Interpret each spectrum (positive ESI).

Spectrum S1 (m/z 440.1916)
strong (>30%): 423.1694 405.1548 [C21H25O8+ (loss of H2O + NH3)] 387.1440 [C21H23O7+ (loss of 2 H2O + NH3)] 377.1605 [C20H25O7+ (loss of CH5NO2)] 359.1494 [C20H23O6+ (loss of CH7NO3)] 341.1387 [C20H21O5+ (loss of CH9NO4)] 313.1440 [C19H21O4+ (loss of C2H9NO5)]
medium (5-30%): 387.1829 369.1332 [C21H21O6+ (loss of H9NO3)] 299.1284 [C18H19O4+ (loss of C3H11NO5)]
Assignment: Ion C21H30NO9+, likely [M+NH4]+ of C21H26O9; structure open. Observed at 301 s.

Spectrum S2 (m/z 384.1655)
strong (>30%): 367.1393 [C18H23O8+ (loss of NH3)] 349.1658 349.1285 [C18H21O7+ (loss of H2O + NH3)] 331.1549 331.1179 [C18H19O6+ (loss of 2 H2O + NH3)] 321.1339 [C17H21O6+ (loss of CH5NO2)] 303.1231 [C17H19O5+ (loss of CH7NO3)]
medium (5-30%): 303.1595 285.1126 [C17H17O4+ (loss of CH9NO4)] 275.1282 [C16H19O4+ (loss of C2H7NO4)]
Assignment: Composition C18H26NO8+; not identified further. Observed at 278 s.

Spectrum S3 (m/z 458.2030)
strong (>30%): 423.1656 [C21H27O9+ (loss of H2O + NH3)] 423.1243 405.1549 [C21H25O8+ (loss of 2 H2O + NH3)] 395.1335 [C19H23O9+ (loss of C2H9NO)] 387.1440 [C21H23O7+ (loss of H9NO3)] 377.1606 [C20H25O7+ (loss of CH7NO3)] 377.1223 [C19H21O8+ (loss of C2H11NO2)] 359.1495 [C20H23O6+ (loss of CH9NO4)] 345.1340 [C19H21O6+ (loss of C2H11NO4)] 331.1547 [C19H23O5+ (loss of C2H9NO5)]
Assignment: Ion C21H32NO10+, likely [M+NH4]+ of C21H28O10; structure open. Observed at 286 s.

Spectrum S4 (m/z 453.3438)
strong (>30%): 453.3441 [C24H45N4O4+ (precursor)] 435.3335 [C24H43N4O3+ (loss of H2O)] 209.1651 [C12H21N2O+]
medium (5-30%): 336.2285 [C18H30N3O3+ (loss of C6H15NO)] 326.2805 [C18H36N3O2+ (loss of C6H9NO2)] 226.1917 [C12H24N3O+] 210.1491 [C12H20NO2+] 182.1541 [C11H20NO+] 100.1122 [C6H14N+]
weak (<5%): 139.0867 [C7H11N2O+]
Assignment: Composition C24H45N4O4+; not identified further. Class: Lactams. Observed at 281 s.

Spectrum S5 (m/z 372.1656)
strong (>30%): 355.1390 [C17H23O8+ (loss of NH3)] 337.1653 337.1284 [C17H21O7+ (loss of H2O + NH3)] 319.1545 319.1179 [C17H19O6+ (loss of 2 H2O + NH3)] 309.1338 [C16H21O6+ (loss of CH5NO2)] 291.1232 [C16H19O5+ (loss of CH7NO3)] 273.1126 [C16H17O4+ (loss of CH9NO4)]
medium (5-30%): 291.1592 245.1177 [C15H17O3+ (loss of C2H9NO5)]
Assignment: Ion C17H26NO8+, likely [M+NH4]+ of C17H22O8; structure open. Observed at 293 s.

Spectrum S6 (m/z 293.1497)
strong (>30%): 293.1480 [C15H21N2O4+ (precursor)] 188.1071 [C12H14NO+ (loss of C3H7NO3)] 130.0500 [C5H8NO3+ (loss of C10H13NO)] 122.0965 [C8H12N+ (loss of C7H9NO4)] 105.0700 [C8H9+ (loss of C7H12N2O4)]
medium (5-30%): 276.1232 [C15H18NO4+ (loss of NH3)] 275.1361 248.1284 [C14H18NO3+ (loss of CH3NO)] 247.1430 233.1306
Assignment: Composition C15H21N2O4+; not identified further. Class: Carboxylic acids and derivatives. Observed at 295 s.

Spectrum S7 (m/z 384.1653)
strong (>30%): 367.1769 367.1392 [C18H23O8+ (loss of NH3)] 349.1656 349.1285 [C18H21O7+ (loss of H2O + NH3)] 331.1548 331.1180 [C18H19O6+ (loss of 2 H2O + NH3)] 321.1338 [C17H21O6+ (loss of CH5NO2)] 303.1598 303.1233 [C17H19O5+ (loss of CH7NO3)] 285.1490
Assignment: Ion C18H26NO8+, likely [M+NH4]+ of C18H22O8; structure open. Observed at 297 s.

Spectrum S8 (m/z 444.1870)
strong (>30%): 409.1499 [C20H25O9+ (loss of H2O + NH3)] 391.1389 [C20H23O8+ (loss of 2 H2O + NH3)] 381.1553 [C19H25O8+ (loss of CH5NO2)] 373.1281 [C20H21O7+ (loss of H9NO3)] 363.1445 [C19H23O7+ (loss of CH7NO3)] 349.1286 [C18H21O7+ (loss of C2H9NO3)] 345.1336 [C19H21O6+ (loss of CH9NO4)] 331.1181 [C18H19O6+ (loss of C2H11NO4)] 317.1389 [C18H21O5+ (loss of C2H9NO5)] 99.0442 [C5H7O2+]
Assignment: Ion C20H30NO10+, likely [M+NH4]+ of C20H26O10; structure open. Observed at 283 s.

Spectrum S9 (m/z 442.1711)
strong (>30%): 425.1364 407.1720 407.1333 [C20H23O9+ (loss of H2O + NH3)] 389.1605 389.1221 379.1392 [C19H23O8+ (loss of CH5NO2)] 361.1659 361.1283 [C19H21O7+ (loss of CH7NO3)] 343.1548 343.1176 [C19H19O6+ (loss of CH9NO4)]
Assignment: Ion C20H28NO10+, likely [M+NH4]+ of C20H24O10; structure open. Observed at 289 s.

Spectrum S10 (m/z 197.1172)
strong (>30%): 197.1172 [C11H17O3+ (precursor)] 179.1068 [C11H15O2+ (loss of H2O)] 135.1169 [C10H15+ (loss of CH2O3)] 133.1013 [C10H13+ (loss of CH2O2 + H2O)] 107.0856 [C8H11+ (loss of C3H6O3)]
medium (5-30%): 161.0962 [C11H13O+ (loss of 2 H2O)] 151.1118 [C10H15O+ (loss of CH2O2)] 137.0961 [C9H13O+ (loss of C2H4O2)] 105.0700 [C8H9+ (loss of C3H8O3)] 93.0700 [C7H9+ (loss of C4H8O3)]
Assignment: Neutral formula C11H16O3 ([M+H]+); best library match Loliolide, SMILES CC1(C)CC(O)CC2(C)OC(=O)C=C12. Observed at 303 s.

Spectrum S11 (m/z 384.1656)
strong (>30%): 367.1393 [C18H23O8+ (loss of NH3)] 349.1657 349.1286 [C18H21O7+ (loss of H2O + NH3)] 331.1548 331.1179 [C18H19O6+ (loss of 2 H2O + NH3)] 321.1339 [C17H21O6+ (loss of CH5NO2)] 303.1232 [C17H19O5+ (loss of CH7NO3)]
medium (5-30%): 303.1595 285.1489 257.1175 [C16H17O3+ (loss of C2H9NO5)]
Assignment: Composition C18H26NO8+; not identified further. Observed at 284 s.

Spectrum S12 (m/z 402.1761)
strong (>30%): 385.1492 [C18H25O9+ (loss of NH3)] 367.1390 [C18H23O8+ (loss of H2O + NH3)] 349.1656 349.1283 [C18H21O7+ (loss of 2 H2O + NH3)] 339.1443 [C17H23O7+ (loss of CH5NO2)] 331.1178 [C18H19O6+ (loss of H9NO3)] 321.1337 [C17H21O6+ (loss of CH7NO3)] 307.1180 [C16H19O6+ (loss of C2H9NO3)] 303.1231 [C17H19O5+ (loss of CH9NO4)] 275.1281 [C16H19O4+ (loss of C2H9NO5)]
Assignment: Ion C18H28NO9+, likely [M+NH4]+ of C18H24O9; structure open. Observed at 288 s.

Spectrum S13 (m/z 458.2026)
strong (>30%): 423.1660 [C21H27O9+ (loss of H2O + NH3)] 423.1241 405.1551 [C21H25O8+ (loss of 2 H2O + NH3)] 387.1442 [C21H23O7+ (loss of H9NO3)] 377.1604 [C20H25O7+ (loss of CH7NO3)] 359.1497 [C20H23O6+ (loss of CH9NO4)] 345.1342 [C19H21O6+ (loss of C2H11NO4)] 331.1546 [C19H23O5+ (loss of C2H9NO5)] 115.0755 [C6H11O2+] 99.0443 [C5H7O2+]
Assignment: Ion C21H32NO10+, likely [M+NH4]+ of C21H28O10; structure open. Observed at 292 s.

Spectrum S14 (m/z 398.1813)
strong (>30%): 381.1558 [C19H25O8+ (loss of NH3)] 363.1447 [C19H23O7+ (loss of H2O + NH3)] 345.1339 [C19H21O6+ (loss of 2 H2O + NH3)] 335.1498 [C18H23O6+ (loss of CH5NO2)] 317.1388 [C18H21O5+ (loss of CH7NO3)] 299.1284 [C18H19O4+ (loss of CH9NO4)]
medium (5-30%): 363.1066 345.1709 289.1439 [C17H21O4+ (loss of C2H7NO4)] 271.1333 [C17H19O3+ (loss of C2H9NO5)]
Assignment: Ion C19H28NO8+, likely [M+NH4]+ of C19H24O8; structure open. Observed at 283 s.

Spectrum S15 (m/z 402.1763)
strong (>30%): 385.1500 [C18H25O9+ (loss of NH3)] 367.1391 [C18H23O8+ (loss of H2O + NH3)] 349.1656 349.1283 [C18H21O7+ (loss of 2 H2O + NH3)] 339.1444 [C17H23O7+ (loss of CH5NO2)] 331.1179 [C18H19O6+ (loss of H9NO3)] 321.1338 [C17H21O6+ (loss of CH7NO3)] 307.1181 [C16H19O6+ (loss of C2H9NO3)] 303.1231 [C17H19O5+ (loss of CH9NO4)]
medium (5-30%): 261.1127 [C15H17O4+ (loss of C3H11NO5)]
Assignment: Ion C18H28NO9+, likely [M+NH4]+ of C18H24O9; structure open. Observed at 282 s.

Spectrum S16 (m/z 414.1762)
strong (>30%): 397.1497 [C19H25O9+ (loss of NH3)] 379.1769 379.1389 [C19H23O8+ (loss of H2O + NH3)] 361.1656 361.1278 [C19H21O7+ (loss of 2 H2O + NH3)] 351.1443 [C18H23O7+ (loss of CH5NO2)] 343.1546 333.1334 [C18H21O6+ (loss of CH7NO3)] 315.1228 [C18H19O5+ (loss of CH9NO4)] 287.1280 [C17H19O4+ (loss of C2H9NO5)]
Assignment: Ion C19H28NO9+, likely [M+NH4]+ of C19H24O9; structure open. Observed at 300 s.

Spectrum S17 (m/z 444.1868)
strong (>30%): 409.1492 [C20H25O9+ (loss of H2O + NH3)] 391.1391 [C20H23O8+ (loss of 2 H2O + NH3)] 381.1553 [C19H25O8+ (loss of CH5NO2)] 373.1284 [C20H21O7+ (loss of H9NO3)] 363.1447 [C19H23O7+ (loss of CH7NO3)] 349.1287 [C18H21O7+ (loss of C2H9NO3)] 345.1337 [C19H21O6+ (loss of CH9NO4)] 331.1182 [C18H19O6+ (loss of C2H11NO4)] 317.1390 [C18H21O5+ (loss of C2H9NO5)] 99.0442 [C5H7O2+]
Assignment: Ion C20H30NO10+, likely [M+NH4]+ of C20H26O10; structure open. Observed at 289 s.

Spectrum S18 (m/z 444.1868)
strong (>30%): 427.1638 409.1506 [C20H25O9+ (loss of H2O + NH3)] 391.1391 [C20H23O8+ (loss of 2 H2O + NH3)] 373.1285 [C20H21O7+ (loss of H9NO3)] 363.1446 [C19H23O7+ (loss of CH7NO3)] 345.1338 [C19H21O6+ (loss of CH9NO4)] 331.1181 [C18H19O6+ (loss of C2H11NO4)] 317.1389 [C18H21O5+ (loss of C2H9NO5)] 303.1233 [C17H19O5+ (loss of C3H11NO5)] 299.1284 [C18H19O4+ (loss of C2H11NO6)]
Assignment: Ion C20H30NO10+, likely [M+NH4]+ of C20H26O10; structure open. Observed at 277 s.

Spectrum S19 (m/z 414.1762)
strong (>30%): 397.1502 [C19H25O9+ (loss of NH3)] 379.1771 379.1391 [C19H23O8+ (loss of H2O + NH3)] 361.1660 361.1282 [C19H21O7+ (loss of 2 H2O + NH3)] 351.1446 [C18H23O7+ (loss of CH5NO2)] 333.1337 [C18H21O6+ (loss of CH7NO3)] 315.1229 [C18H19O5+ (loss of CH9NO4)] 287.1282 [C17H19O4+ (loss of C2H9NO5)]
medium (5-30%): 315.1596
Assignment: Ion C19H28NO9+, likely [M+NH4]+ of C19H24O9; structure open. Observed at 282 s.

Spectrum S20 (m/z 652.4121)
strong (>30%): 133.0861 [C6H13O3+] 89.0599 [C4H9O2+]
medium (5-30%): 177.1124 [C8H17O4+] 131.0705 [C6H11O3+] 87.0443 [C4H7O2+]
weak (<5%): 635.3859 [C28H59O15+ (loss of NH3)]
Assignment: Level 3: C28H58O15 | [M+NH4]+ | HO-PEG14-OH or isomer | OCCOCCOCCOCCOCCOCCOCCOCCOCCOCCOCCOCCOCCOCCO. Observed at 283 s.

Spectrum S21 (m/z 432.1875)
strong (>30%): 397.1496 [C19H25O9+ (loss of H2O + NH3)] 379.1389 [C19H23O8+ (loss of 2 H2O + NH3)] 361.1281 [C19H21O7+ (loss of H9NO3)] 351.1446 [C18H23O7+ (loss of CH7NO3)] 337.1286 [C17H21O7+ (loss of C2H9NO3)] 333.1336 [C18H21O6+ (loss of CH9NO4)] 319.1182 [C17H19O6+ (loss of C2H11NO4)] 315.1228 [C18H19O5+ (loss of CH11NO5)] 305.1387 [C17H21O5+ (loss of C2H9NO5)] 291.1230 [C16H19O5+ (loss of C3H11NO5)]
Assignment: Ion C19H30NO10+, likely [M+NH4]+ of C19H26O10; structure open. Observed at 287 s.

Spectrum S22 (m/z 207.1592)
strong (>30%): 131.1068 [C7H15O2+ (loss of C3H8O2)]
medium (5-30%): 190.0864 189.0548 149.0234 147.0806 117.0911 [C6H13O2+ (loss of C4H10O2)]
weak (<5%): 176.0708 171.0442 161.0961 99.0805 [C6H11O+ (loss of C4H12O3)]
Assignment: Ion C10H23O4+, likely [M+H]+ of C10H22O4; structure open. Observed at 276 s.

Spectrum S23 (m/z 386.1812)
strong (>30%): 369.1549 [C18H25O8+ (loss of NH3)] 351.1444 [C18H23O7+ (loss of H2O + NH3)] 333.1336 [C18H21O6+ (loss of 2 H2O + NH3)] 323.1496 [C17H23O6+ (loss of CH5NO2)] 305.1388 [C17H21O5+ (loss of CH7NO3)] 288.2537 287.1281 [C17H19O4+ (loss of CH9NO4)] 242.1755 [C13H24NO3+ (loss of C5H4O5)] 210.1492 [C12H20NO2+ (loss of C6H8O6)]
medium (5-30%): 369.2360
Assignment: Composition C18H28NO8+; not identified further. Observed at 290 s.

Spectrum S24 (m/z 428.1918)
strong (>30%): 411.1656 [C20H27O9+ (loss of NH3)] 393.1556 [C20H25O8+ (loss of H2O + NH3)] 393.1159 375.1445 [C20H23O7+ (loss of 2 H2O + NH3)] 365.1609 [C19H25O7+ (loss of CH5NO2)] 357.1336 [C20H21O6+ (loss of H9NO3)] 347.1497 [C19H23O6+ (loss of CH7NO3)] 329.1388 [C19H21O5+ (loss of CH9NO4)] 301.1441 [C18H21O4+ (loss of C2H9NO5)]
medium (5-30%): 287.1282 [C17H19O4+ (loss of C3H11NO5)]
Assignment: Ion C20H30NO9+, likely [M+NH4]+ of C20H26O9; structure open. Observed at 297 s.

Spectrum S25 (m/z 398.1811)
strong (>30%): 381.1546 [C19H25O8+ (loss of NH3)] 363.1442 [C19H23O7+ (loss of H2O + NH3)] 345.1334 [C19H21O6+ (loss of 2 H2O + NH3)] 335.1493 [C18H23O6+ (loss of CH5NO2)] 317.1385 [C18H21O5+ (loss of CH7NO3)] 299.1281 [C18H19O4+ (loss of CH9NO4)] 99.0441 [C5H7O2+]
medium (5-30%): 363.1816 345.1707 271.1331 [C17H19O3+ (loss of C2H9NO5)]
Assignment: Ion C19H28NO8+, likely [M+NH4]+ of C19H24O8; structure open. Observed at 302 s.

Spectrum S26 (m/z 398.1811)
strong (>30%): 381.1555 [C19H25O8+ (loss of NH3)] 363.1446 [C19H23O7+ (loss of H2O + NH3)] 345.1337 [C19H21O6+ (loss of 2 H2O + NH3)] 335.1498 [C18H23O6+ (loss of CH5NO2)] 317.1389 [C18H21O5+ (loss of CH7NO3)] 299.1284 [C18H19O4+ (loss of CH9NO4)]
medium (5-30%): 398.1837 [C19H28NO8+ (precursor)] 363.1819 345.1711 271.1333 [C17H19O3+ (loss of C2H9NO5)]
Assignment: Ion C19H28NO8+, likely [M+NH4]+ of C19H24O8; structure open. Observed at 289 s.

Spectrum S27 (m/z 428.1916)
strong (>30%): 411.1657 [C20H27O9+ (loss of NH3)] 393.1557 [C20H25O8+ (loss of H2O + NH3)] 393.1163 375.1446 [C20H23O7+ (loss of 2 H2O + NH3)] 365.1232 [C18H21O8+ (loss of C2H9NO)] 357.1337 [C20H21O6+ (loss of H9NO3)] 347.1496 [C19H23O6+ (loss of CH7NO3)] 347.1125 [C18H19O7+ (loss of C2H11NO2)] 329.1387 [C19H21O5+ (loss of CH9NO4)] 301.1440 [C18H21O4+ (loss of C2H9NO5)]
Assignment: Ion C20H30NO9+, likely [M+NH4]+ of C20H26O9; structure open. Observed at 279 s.

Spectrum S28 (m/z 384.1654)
strong (>30%): 367.1392 [C18H23O8+ (loss of NH3)] 349.1656 349.1284 [C18H21O7+ (loss of H2O + NH3)] 331.1547 331.1178 [C18H19O6+ (loss of 2 H2O + NH3)] 321.1337 [C17H21O6+ (loss of CH5NO2)] 303.1593 303.1231 [C17H19O5+ (loss of CH7NO3)]
medium (5-30%): 285.1489 257.1175 [C16H17O3+ (loss of C2H9NO5)]
Assignment: Composition C18H26NO8+; not identified further. Observed at 290 s.

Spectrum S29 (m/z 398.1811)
strong (>30%): 381.1556 [C19H25O8+ (loss of NH3)] 363.1449 [C19H23O7+ (loss of H2O + NH3)] 345.1340 [C19H21O6+ (loss of 2 H2O + NH3)] 335.1500 [C18H23O6+ (loss of CH5NO2)] 317.1391 [C18H21O5+ (loss of CH7NO3)] 299.1284 [C18H19O4+ (loss of CH9NO4)]
medium (5-30%): 398.1830 [C19H28NO8+ (precursor)] 363.1070 345.1711 271.1334 [C17H19O3+ (loss of C2H9NO5)]
Assignment: Ion C19H28NO8+, likely [M+NH4]+ of C19H24O8; structure open. Observed at 277 s.

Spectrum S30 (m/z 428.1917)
strong (>30%): 411.1660 [C20H27O9+ (loss of NH3)] 393.1557 [C20H25O8+ (loss of H2O + NH3)] 393.1162 375.1447 [C20H23O7+ (loss of 2 H2O + NH3)] 365.1612 357.1336 [C20H21O6+ (loss of H9NO3)] 347.1497 [C19H23O6+ (loss of CH7NO3)] 347.1124 [C18H19O7+ (loss of C2H11NO2)] 329.1389 [C19H21O5+ (loss of CH9NO4)] 301.1443 [C18H21O4+ (loss of C2H9NO5)]
Assignment: Ion C20H30NO9+, likely [M+NH4]+ of C20H26O9; structure open. Observed at 285 s.

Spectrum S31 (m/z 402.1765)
strong (>30%): 385.1485 [C18H25O9+ (loss of NH3)] 367.1390 [C18H23O8+ (loss of H2O + NH3)] 349.1653 349.1282 [C18H21O7+ (loss of 2 H2O + NH3)] 339.1441 [C17H23O7+ (loss of CH5NO2)] 321.1336 [C17H21O6+ (loss of CH7NO3)] 307.1180 [C16H19O6+ (loss of C2H9NO3)] 303.1230 [C17H19O5+ (loss of CH9NO4)] 289.1075 [C16H17O5+ (loss of C2H11NO4)] 275.1279 [C16H19O4+ (loss of C2H9NO5)]
Assignment: Ion C18H28NO9+, likely [M+NH4]+ of C18H24O9; structure open. Observed at 294 s.

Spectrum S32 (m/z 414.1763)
strong (>30%): 397.1481 379.1774 379.1392 [C19H23O8+ (loss of H2O + NH3)] 361.1659 361.1281 [C19H21O7+ (loss of 2 H2O + NH3)] 351.1445 [C18H23O7+ (loss of CH5NO2)] 333.1337 [C18H21O6+ (loss of CH7NO3)] 315.1229 [C18H19O5+ (loss of CH9NO4)] 287.1282 [C17H19O4+ (loss of C2H9NO5)]
medium (5-30%): 319.1182 [C17H19O6+ (loss of C2H9NO3)]
Assignment: Ion C19H28NO9+, likely [M+NH4]+ of C19H24O9; structure open. Observed at 288 s.

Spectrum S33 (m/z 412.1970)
strong (>30%): 395.1720 395.1334 377.1607 [C20H25O7+ (loss of H2O + NH3)] 377.1228 359.1497 [C20H23O6+ (loss of 2 H2O + NH3)] 349.1284 [C18H21O7+ (loss of C2H9NO)] 331.1549 [C19H23O5+ (loss of CH7NO3)] 331.1179 [C18H19O6+ (loss of C2H11NO2)] 313.1440 [C19H21O4+ (loss of CH9NO4)] 114.0915
Assignment: Composition C20H30NO8+; not identified further. Observed at 287 s.

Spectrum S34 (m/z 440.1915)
strong (>30%): 423.1693 405.1552 [C21H25O8+ (loss of H2O + NH3)] 387.1442 [C21H23O7+ (loss of 2 H2O + NH3)] 377.1609 [C20H25O7+ (loss of CH5NO2)] 359.1497 [C20H23O6+ (loss of CH7NO3)] 341.1388 [C20H21O5+ (loss of CH9NO4)] 313.1440 [C19H21O4+ (loss of C2H9NO5)]
medium (5-30%): 405.1156 369.1336 [C21H21O6+ (loss of H9NO3)] 299.1283 [C18H19O4+ (loss of C3H11NO5)]
Assignment: Ion C21H30NO9+, likely [M+NH4]+ of C21H26O9; structure open. Observed at 292 s.

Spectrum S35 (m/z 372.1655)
strong (>30%): 355.1404 337.1661 337.1296 [C17H21O7+ (loss of H2O + NH3)] 319.1555 319.1188 [C17H19O6+ (loss of 2 H2O + NH3)] 309.1345 [C16H21O6+ (loss of CH5NO2)] 291.1240 [C16H19O5+ (loss of CH7NO3)] 273.1133 [C16H17O4+ (loss of CH9NO4)]
medium (5-30%): 277.1083 [C15H17O5+ (loss of C2H9NO3)] 245.1184 [C15H17O3+ (loss of C2H9NO5)]
Assignment: Ion C17H26NO8+, likely [M+NH4]+ of C17H22O8; structure open. Observed at 283 s.

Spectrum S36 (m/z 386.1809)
strong (>30%): 369.1555 [C18H25O8+ (loss of NH3)] 351.1449 [C18H23O7+ (loss of H2O + NH3)] 333.1340 [C18H21O6+ (loss of 2 H2O + NH3)] 323.1499 [C17H23O6+ (loss of CH5NO2)] 305.1393 [C17H21O5+ (loss of CH7NO3)] 288.2538 287.1286 [C17H19O4+ (loss of CH9NO4)]
medium (5-30%): 333.1709 306.2642 259.1337 [C16H19O3+ (loss of C2H9NO5)]
Assignment: Ion C18H28NO8+, likely [M+NH4]+ of C18H24O8; structure open. Observed at 302 s.

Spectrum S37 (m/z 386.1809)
strong (>30%): 369.1557 [C18H25O8+ (loss of NH3)] 351.1454 [C18H23O7+ (loss of H2O + NH3)] 333.1347 [C18H21O6+ (loss of 2 H2O + NH3)] 323.1504 305.1398 288.2536 287.1291 270.2431
medium (5-30%): 306.2642 259.1341 [C16H19O3+ (loss of C2H9NO5)]
Assignment: Ion C18H28NO8+, likely [M+NH4]+ of C18H24O8; structure open. Observed at 296 s.

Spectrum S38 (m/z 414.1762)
strong (>30%): 397.1499 [C19H25O9+ (loss of NH3)] 379.1771 379.1390 [C19H23O8+ (loss of H2O + NH3)] 361.1658 361.1280 [C19H21O7+ (loss of 2 H2O + NH3)] 351.1443 [C18H23O7+ (loss of CH5NO2)] 333.1336 [C18H21O6+ (loss of CH7NO3)] 315.1228 [C18H19O5+ (loss of CH9NO4)] 287.1282 [C17H19O4+ (loss of C2H9NO5)] 117.0547 [C5H9O3+]
Assignment: Ion C19H28NO9+, likely [M+NH4]+ of C19H24O9; structure open. Observed at 293 s.

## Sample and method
Source given for the study: environmental samples
Mass spectrometer: Q Exactive
Study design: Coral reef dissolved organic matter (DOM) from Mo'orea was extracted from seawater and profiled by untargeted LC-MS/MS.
Method: Q Exactive LC-MS/MS, PPL extract
Material: seawater DOM (PPL extract)
Setting: coral reef, Mo'orea
Project: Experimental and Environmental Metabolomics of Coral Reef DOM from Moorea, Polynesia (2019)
